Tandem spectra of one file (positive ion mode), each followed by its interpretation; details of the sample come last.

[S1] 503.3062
73.0287 2
73.0651 2
87.0441 10 C4H7O2+
89.0597 100 C4H9O2+ (piece *CCOCCO)
90.0630 2
99.0440 28
107.0705 1 C4H11O3+ (piece *OCCOCCO)
117.0546 5
131.0704 2 C6H11O3+
133.0859 51
134.0892 1
161.0808 2
175.0968 1 C8H15O4+
177.1121 10 C8H17O4+ (piece *CCOCCOCCOCCO)
221.1384 1 C10H21O5+ (piece *CCOCCOCCOCCOCCO)
447.3466 1
Annotation: [M+H]+ of undecaethylene glycol (C22H46O12); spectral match. OCCOCCOCCOCCOCCOCCOCCOCCOCCOCCOCCO. (Organic oxygen compounds > Organooxygen compounds). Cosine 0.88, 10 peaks. Observed at 2.0 min.

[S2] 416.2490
59.0496 19 C3H7O+
73.0287 35 C3H5O2+
87.0441 6 C4H7O2+
89.0598 79 C4H9O2+
90.0630 2
103.0389 3
103.0753 2
117.0546 100 C5H9O3+
118.0578 2
131.0701 2
133.0859 50
134.0894 1
161.0809 11 C7H13O4+
175.0967 1
177.1121 13 C8H17O4+
205.1073 4
221.1386 2
249.1328 1
283.1737 1
371.2279 6 C16H35O9+ (CH3NO lost)
399.2218 8 C17H35O10+ (NH3 lost)
Annotation: Ion C17H38NO10+, likely [M+NH4]+ of C17H34O10; structure open. (p = 0.96). Observed at 2.0 min.
Structure candidates for C17H34O10 [M+NH4]+, most likely first: COC(=O)COCCOCCOCCOCCOCCOCCOCCO 0.21; O=COCCOCCOCCOCCOCCOCCOCCOCCO (in silico) 0.10; O=C(O)CCOCCOCCOCCOCCOCCOCCOCCO 0.05; something else 0.64

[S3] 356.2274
59.0496 14 C3H7O+
73.0286 47 C3H5O2+
73.0650 4
87.0441 88 C4H7O2+
89.0597 72 C4H9O2+
95.0492 4
99.0440 75 C5H7O2+
99.0805 8 C6H11O+
103.0390 18 C4H7O3+
103.0753 15 C5H11O2+
115.0754 100 C6H11O2+
117.0546 27 C5H9O3+
117.0910 6 C6H13O2+
127.0753 10 C7H11O2+
131.0703 35 C6H11O3+
133.0859 37
159.1018 5 C8H15O3+
161.0808 5 C7H13O4+
175.0965 12 C8H15O4+
177.1121 11 C8H17O4+
205.1072 5
219.1229 8
261.1330 4
279.1435 9 C12H23O7+ (C3H11NO lost)
303.1796 5 C15H27O6+ (2 H2O + NH3 lost)
311.2050 6 C14H31O7+ (CH3NO lost)
339.2015 4
356.2284 6 precursor
Annotation: Ion C15H34NO8+, likely [M+NH4]+ of C15H30O8; structure open. (p = 0.93). Observed at 2.0 min.

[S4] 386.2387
59.0496 6 C3H7O+
69.0702 7 C5H9+
71.0494 5 C4H7O+
73.0286 17 C3H5O2+
81.0700 14 C6H9+
87.0441 37 C4H7O2+
89.0597 100 C4H9O2+
99.0440 26 C5H7O2+
99.0804 43 C6H11O+
103.0389 50 C4H7O3+
107.0702 6 C4H11O3+
115.0752 7 C6H11O2+
117.0545 10 C5H9O3+
131.0702 11 C6H11O3+
133.0858 55
143.0703 6 C7H11O3+
143.1066 14 C8H15O2+
147.0651 6 C6H11O4+
157.0860 5 C8H13O3+
163.0964 5 C7H15O4+
173.0808 4 C8H13O4+
177.1121 14 C8H17O4+
187.1327 7 C10H19O3+
195.1227 10 C8H19O5+
239.1490 5 C10H23O6+
245.1381 4
351.2015 14 C16H31O8+ (H2O + NH3 lost)
369.2119 24 C16H33O9+ (NH3 lost)
Annotation: Ion C16H36NO9+, likely [M+NH4]+ of C16H32O9; structure open. (p = 0.96). Observed at 2.1 min.

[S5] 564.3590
73.0649 2 C4H9O+
87.0441 11 C4H7O2+
89.0596 100 C4H9O2+ (piece *CCOCCO)
90.0628 2
117.0908 1 C6H13O2+
131.0701 3 C6H11O3+
133.0857 55
134.0890 2
175.0963 2 C8H15O4+
177.1120 12 C8H17O4+ (piece *CCOCCOCCOCCO)
221.1383 2 C10H21O5+ (piece *CCOCCOCCOCCOCCO)
447.3468 2
547.3324 2 C24H51O13+ (NH3 lost)
Annotation: Neutral formula C24H50O13 ([M+NH4]+); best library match dodecaethylene glycol, SMILES C(CO)OCCOCCOCCOCCOCCOCCOCCOCCOCCOCCOCCO. Belongs to Organooxygen compounds. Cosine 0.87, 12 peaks. Observed at 2.1 min.

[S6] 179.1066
73.0286 2
95.0492 3
107.0491 19 C7H7O+ (C4H8O lost)
135.0804 100 C9H11O+ (C2H4O lost)
136.0838 4
179.1067 24 precursor
Annotation: Composition C11H15O2+; not identified further. (p = 0.99). Observed at 2.2 min.
Structure candidates for C11H14O2 [M+H]+, most likely first: 3-(4-hydroxyphenyl)-3-methylbutanal, CC(C)(CC=O)c1ccc(O)cc1 0.21; 2,4,4-trimethyl-1,3-benzodioxine, CC1Oc2ccccc2C(C)(C)O1 0.03; something else 0.76

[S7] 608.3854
73.0650 2 C4H9O+
87.0441 13 C4H7O2+
89.0597 100 C4H9O2+
90.0630 2
117.0908 1 C6H13O2+
131.0703 4
133.0859 57
134.0892 1
175.0965 2
177.1121 14 C8H17O4+
221.1385 2 C10H21O5+
447.3462 1
591.3572 1
Annotation: C26H54O14, [M+NH4]+: HO-PEG13-OH or an isomer (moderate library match). OCCOCCOCCOCCOCCOCCOCCOCCOCCOCCOCCOCCOCCO. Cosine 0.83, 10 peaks. Observed at 2.1 min.

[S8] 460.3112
57.0340 2
59.0496 8 C3H7O+
69.0702 4
73.0286 5 C3H5O2+
81.0701 6 C6H9+
85.0648 2
87.0441 13 C4H7O2+
89.0597 100 C4H9O2+
90.0629 2
99.0804 31 C6H11O+
117.0546 33 C5H9O3+
117.0908 3
131.0702 4
133.0859 67
134.0891 2
143.1067 3
161.0809 3
175.0964 2
177.1121 15 C8H17O4+
221.1384 2
239.1487 2
249.1695 2
283.1740 2
327.2011 6 C14H31O8+
425.2758 2
443.2861 19 C20H43O10+ (NH3 lost)
444.2886 2
447.3473 2
Annotation: Ion C20H46NO10+, likely [M+NH4]+ of C20H42O10; structure open. Likely class: Organooxygen compounds. (p = 0.96). Observed at 2.1 min.

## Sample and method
Source given for the study: environmental samples
Acquired on: Q Exactive
Preparation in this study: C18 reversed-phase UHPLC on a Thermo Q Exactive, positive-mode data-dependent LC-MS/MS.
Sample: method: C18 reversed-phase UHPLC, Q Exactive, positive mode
Data set: EMP 500 Metabolomics
Keywords: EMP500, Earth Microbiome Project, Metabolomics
